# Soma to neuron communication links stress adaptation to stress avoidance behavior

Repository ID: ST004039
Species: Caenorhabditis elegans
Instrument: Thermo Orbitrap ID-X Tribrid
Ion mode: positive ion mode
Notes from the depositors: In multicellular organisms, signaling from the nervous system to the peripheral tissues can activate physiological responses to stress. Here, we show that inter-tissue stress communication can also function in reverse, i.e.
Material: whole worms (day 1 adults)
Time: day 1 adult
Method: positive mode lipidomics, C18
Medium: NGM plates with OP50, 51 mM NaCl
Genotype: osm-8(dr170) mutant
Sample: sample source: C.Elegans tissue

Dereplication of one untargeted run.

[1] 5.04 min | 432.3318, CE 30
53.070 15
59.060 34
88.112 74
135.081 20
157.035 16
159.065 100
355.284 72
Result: The ion is C23H46NO6+.
Peak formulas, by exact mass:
- 135.081 C9H11O+
- 159.065 C7H11O4+
- 355.284 C21H39O4+ loss of C2H7NO2

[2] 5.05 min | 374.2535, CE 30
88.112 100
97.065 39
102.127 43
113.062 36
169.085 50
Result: The ion is C19H36NO6+.
Peak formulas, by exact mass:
- 88.112 C5H14N+
- 97.065 C6H9O+
- 102.127 C6H16N+
- 169.085 C9H13O3+

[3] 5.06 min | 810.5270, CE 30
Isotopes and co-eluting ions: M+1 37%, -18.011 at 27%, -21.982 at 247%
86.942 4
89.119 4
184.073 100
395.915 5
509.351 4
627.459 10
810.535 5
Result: The ion is C42H78NNaO10P+. Class: Glycerophospholipids. Another ion of the same compound would help confirm this.

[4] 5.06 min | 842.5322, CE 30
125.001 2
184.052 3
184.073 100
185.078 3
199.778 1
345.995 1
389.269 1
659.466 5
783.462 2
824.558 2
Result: The ion is C46H78NNaO9P+. Class: Glycerophospholipids. Another ion of the same compound would help confirm this.
Peak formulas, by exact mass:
- 659.466 C43H63O5+

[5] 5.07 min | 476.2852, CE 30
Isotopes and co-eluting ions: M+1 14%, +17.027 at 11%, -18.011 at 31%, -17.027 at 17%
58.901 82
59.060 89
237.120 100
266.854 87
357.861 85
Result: Not annotated.

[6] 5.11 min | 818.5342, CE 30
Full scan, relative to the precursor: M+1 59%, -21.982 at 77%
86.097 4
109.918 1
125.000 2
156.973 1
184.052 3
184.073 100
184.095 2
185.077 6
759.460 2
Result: Lipid PC 38:8;O (C46H76NO9P, [M+H]+); chains and positions are not fixed.
Peak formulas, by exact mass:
- 184.073 C5H15NO4P+

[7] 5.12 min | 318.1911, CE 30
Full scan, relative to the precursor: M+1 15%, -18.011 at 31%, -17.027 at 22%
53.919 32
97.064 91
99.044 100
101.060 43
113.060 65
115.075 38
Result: C15H28NO6+; most likely C15H24O6 as [M+NH4]+. No structure assigned.
Peak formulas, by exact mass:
- 97.064 C6H9O+
- 99.044 C5H7O2+
- 101.060 C5H9O2+
- 113.060 C6H9O2+
- 115.075 C6H11O2+

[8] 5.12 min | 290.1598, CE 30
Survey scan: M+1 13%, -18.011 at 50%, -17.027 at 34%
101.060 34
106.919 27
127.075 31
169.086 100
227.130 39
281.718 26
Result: The ion is C13H24NO6+.
Peak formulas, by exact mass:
- 101.060 C5H9O2+
- 127.075 C7H11O2+
- 169.086 C9H13O3+

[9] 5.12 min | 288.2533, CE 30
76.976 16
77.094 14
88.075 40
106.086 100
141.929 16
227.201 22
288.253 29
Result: Lauryl diethanolamide, CCCCCCCCCCCC(=O)N(CCO)CCO or a close isomer (C16H33NO3, [M+H]+). Class: Fatty Acyls.
Chance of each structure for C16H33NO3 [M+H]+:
- Lauryl diethanolamide, CCCCCCCCCCCC(=O)N(CCO)CCO 0.16
- none of these 0.84
Peak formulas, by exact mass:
- 88.075 C4H10NO+
- 106.086 C4H12NO2+
- 227.201 C14H27O2+ loss of C2H7NO
- 288.253 precursor

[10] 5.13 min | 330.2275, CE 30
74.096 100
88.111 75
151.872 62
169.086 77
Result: The ion is C17H32NO5+.
Peak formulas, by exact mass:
- 74.096 C4H12N+
- 88.111 C5H14N+
- 169.086 C9H13O3+

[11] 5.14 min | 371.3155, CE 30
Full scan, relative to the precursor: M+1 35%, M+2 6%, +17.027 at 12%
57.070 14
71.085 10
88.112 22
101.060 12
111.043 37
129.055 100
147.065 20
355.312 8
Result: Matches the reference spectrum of Di(2-ethylhexyl) adipate. Formula C22H42O4, ion [M+H]+, structure CCCCC(CC)COC(=O)CCCCC(=O)OCC(CC)CCCC.
Peak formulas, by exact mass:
- 57.070 C4H9+ from *CCCC
- 71.085 C5H11+
- 101.060 C5H9O2+
- 111.043 C6H7O2+
- 129.055 C6H9O3+
- 147.065 C6H11O4+

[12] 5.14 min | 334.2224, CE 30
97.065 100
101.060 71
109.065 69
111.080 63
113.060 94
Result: The ion is C16H32NO6+.
Chance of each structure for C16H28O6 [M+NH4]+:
- CCCCOC1C(C2COC(C)(C)O2)OC2OC(C)(C)OC21 0.18
- none of these 0.82
Peak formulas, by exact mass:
- 97.065 C6H9O+
- 101.060 C5H9O2+
- 109.065 C7H9O+
- 111.080 C7H11O+
- 113.060 C6H9O2+

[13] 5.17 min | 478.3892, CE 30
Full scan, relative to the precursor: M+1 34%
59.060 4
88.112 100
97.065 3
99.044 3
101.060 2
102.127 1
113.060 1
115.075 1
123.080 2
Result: Tentative composition C29H52NO4+.
Peak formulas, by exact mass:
- 88.112 C5H14N+

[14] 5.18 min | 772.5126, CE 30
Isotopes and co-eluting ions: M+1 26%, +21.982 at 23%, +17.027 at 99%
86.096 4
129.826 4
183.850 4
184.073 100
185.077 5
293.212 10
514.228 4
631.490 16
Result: The ion is C41H75NO10P+. Class: Glycerophospholipids.
Peak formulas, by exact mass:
- 184.073 C5H15NO4P+

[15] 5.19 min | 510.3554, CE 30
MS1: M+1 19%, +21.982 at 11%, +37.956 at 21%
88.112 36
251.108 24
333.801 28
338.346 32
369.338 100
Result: [M+H]+ of LPE 20:0, C25H52NO7P (rule-based lipid annotation). Branching and the place of the chain on the backbone are not determined.
Peak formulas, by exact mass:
- 88.112 C5H14N+

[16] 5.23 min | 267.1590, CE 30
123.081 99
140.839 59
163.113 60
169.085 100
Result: The ion is C15H23O4+.
Peak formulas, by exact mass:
- 123.081 C8H11O+
- 169.085 C9H13O3+ loss of C6H10O

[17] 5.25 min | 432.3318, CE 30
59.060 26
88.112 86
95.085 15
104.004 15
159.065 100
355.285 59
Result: The ion is C23H46NO6+.
Peak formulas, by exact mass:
- 95.085 C7H11+
- 159.065 C7H11O4+
- 355.285 C21H39O4+ loss of C2H7NO2

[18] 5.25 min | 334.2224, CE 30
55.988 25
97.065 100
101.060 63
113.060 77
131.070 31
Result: The ion is C16H32NO6+.
Peak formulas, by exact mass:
- 97.065 C6H9O+
- 101.060 C5H9O2+
- 113.060 C6H9O2+
- 131.070 C6H11O3+

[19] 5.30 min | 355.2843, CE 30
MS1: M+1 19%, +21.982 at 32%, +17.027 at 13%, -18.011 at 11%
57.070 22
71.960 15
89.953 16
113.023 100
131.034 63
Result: C21H39O4+; most likely C21H38O4 as [M+H]+. No structure assigned.
Peak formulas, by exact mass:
- 57.070 C4H9+
- 113.023 C5H5O3+
- 131.034 C5H7O4+

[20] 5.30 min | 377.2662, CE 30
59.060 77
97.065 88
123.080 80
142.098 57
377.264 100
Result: C21H38NaO4+; most likely C21H38O4 as [M+Na]+. No structure assigned. Class: Fatty Acyls. Another ion of the same compound would help confirm this.
Peak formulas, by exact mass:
- 97.065 C6H9O+
- 123.080 C8H11O+
- 377.264 precursor

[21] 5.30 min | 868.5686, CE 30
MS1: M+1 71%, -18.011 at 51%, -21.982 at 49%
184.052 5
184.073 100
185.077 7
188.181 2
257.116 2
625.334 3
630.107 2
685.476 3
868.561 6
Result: No confident match or formula.

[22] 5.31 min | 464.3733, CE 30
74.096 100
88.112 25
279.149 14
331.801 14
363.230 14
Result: The ion is C28H50NO4+.
Peak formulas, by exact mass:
- 74.096 C4H12N+
- 88.112 C5H14N+

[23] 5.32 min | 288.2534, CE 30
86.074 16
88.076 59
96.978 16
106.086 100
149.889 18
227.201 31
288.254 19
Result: Lauryl diethanolamide, CCCCCCCCCCCC(=O)N(CCO)CCO or a close isomer (C16H33NO3, [M+H]+).
Chance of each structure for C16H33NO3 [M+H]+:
- Lauryl diethanolamide, CCCCCCCCCCCC(=O)N(CCO)CCO 0.16
- none of these 0.84
Peak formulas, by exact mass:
- 88.076 C4H10NO+
- 106.086 C4H12NO2+
- 227.201 C14H27O2+ loss of C2H7NO
- 288.254 precursor

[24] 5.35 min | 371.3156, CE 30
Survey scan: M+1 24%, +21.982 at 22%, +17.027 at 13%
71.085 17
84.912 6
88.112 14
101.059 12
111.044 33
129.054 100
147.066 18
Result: Di(2-ethylhexyl) adipate, C22H42O4, [M+H]+, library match (level 2). SMILES CCCCC(CC)COC(=O)CCCCC(=O)OCC(CC)CCCC.
Peak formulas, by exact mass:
- 71.085 C5H11+
- 101.059 C5H9O2+
- 111.044 C6H7O2+
- 129.054 C6H9O3+
- 147.066 C6H11O4+

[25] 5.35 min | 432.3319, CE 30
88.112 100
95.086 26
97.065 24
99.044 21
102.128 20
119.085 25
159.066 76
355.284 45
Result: The ion is C23H46NO6+.
Peak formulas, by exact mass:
- 95.086 C7H11+
- 97.065 C6H9O+
- 99.044 C5H7O2+
- 119.085 C9H11+
- 159.066 C7H11O4+
- 355.284 C21H39O4+ loss of C2H7NO2
